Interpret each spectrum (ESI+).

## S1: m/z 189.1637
# + below 10%
147.117 [C11H15+ (C3H6 lost)] 145.101 [C11H13+ (C3H8 lost)] 119.086 [C9H11+ (C5H10 lost)] 159.117 [C12H15+ (C2H6 lost)] 187.148 131.086 [C10H11+ (C4H10 lost)] 91.054 [C7H7+ (C7H14 lost)] 55.055 121.972 148.088
# ++ 10-30%
161.133 [C12H17+ (C2H4 lost)] 105.070 [C8H9+ (C6H12 lost)]
# +++ 30-70%
133.101 [C10H13+ (C4H8 lost)]
# ++++ above 70% of base peak
189.164 [precursor]
ID: Composition C14H21+; not identified further. Estimated probability 1.00. RT = 18.9 min.
Ranked candidates for C14H22O [M+H-H2O]+: 2,6-Di-tert-butylphenol, CC(C)(C)c1cccc(C(C)(C)C)c1O 0.23 | none of these 0.77

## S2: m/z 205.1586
# ++ 10-30%
107.086 [C8H11+ (C6H10O lost)] 205.159 [precursor] 131.086 [C10H11+ (C4H10O lost)] 69.070 [C5H9+ (C9H12O lost)] 113.964 187.148 [C14H19+ (H2O lost)] 135.117 [C10H15+ (C4H6O lost)] 159.117 [C12H15+ (C2H6O lost)]
# +++ 30-70%
93.070 [C7H9+ (C7H12O lost)] 81.070 [C6H9+ (C8H12O lost)] 95.086 [C7H11+ (C7H10O lost)] 109.101 [C8H13+ (C6H8O lost)]
# ++++ above 70% of base peak
121.101 [C9H13+ (C5H8O lost)] 149.133 [C11H17+ (C3H4O lost)]
ID: Composition C14H21O+; not identified further. Estimated probability 0.99. RT = 19.0 min

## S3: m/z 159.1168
# + below 10%
129.070 [C10H9+ (C2H6 lost)] 144.094 117.070 115.054 116.062 72.045 105.070 117.960
# ++ 10-30%
130.078 [C10H10+•] 91.054 [C7H7+ (C5H8 lost)]
# ++++ above 70% of base peak
131.086 [C10H11+ (C2H4 lost)] 159.117 [precursor]
ID: Composition C12H15+; not identified further. Estimated probability 0.99. RT = 19.0 min

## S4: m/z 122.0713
# + below 10%
68.050 [C4H6N+ (C2H2N2 lost)] 58.987
# ++ 10-30%
54.034 [C3H4N+ (C3H4N2 lost)] 95.061 [C5H7N2+ (HCN lost)] 82.053
# +++ 30-70%
81.045 [C4H5N2+ (C2H3N lost)]
# ++++ above 70% of base peak
122.071 [precursor]
ID: Composition C6H8N3+; not identified further. Estimated probability 1.00. RT = 19.1 min

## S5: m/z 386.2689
# + below 10%
119.086 [C9H11+] 161.133 [C12H17+] 161.096 [C11H13O+] 159.081 [C11H11O+] 91.055 [C7H7+] 133.101 [C10H13+] 117.070 [C9H9+] 149.097
# ++ 10-30%
131.086 [C10H11+] 144.093 [C11H12+•] 129.070 [C10H9+]
# +++ 30-70%
159.117 [C12H15+] 337.217 [C23H29O2+ (CH7NO lost)]
# ++++ above 70% of base peak
191.143 [C13H19O+ (C11H17NO2 lost)]
ID: Likely formula C24H32O3 ([M+NH4]+, ion C24H36NO3+). Estimated probability 0.95. RT = 19.3 min

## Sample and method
Organism: Camellia sinensis
Mass spectrometer: Thermo Q-Exactive Focus
Sample: treatment: Qingzhuan brick tea; factory: Hubei Zhaoliqiao Tea Factory Co. Ltd; time: 2 years storage; material: dark tea leaves
Dataset: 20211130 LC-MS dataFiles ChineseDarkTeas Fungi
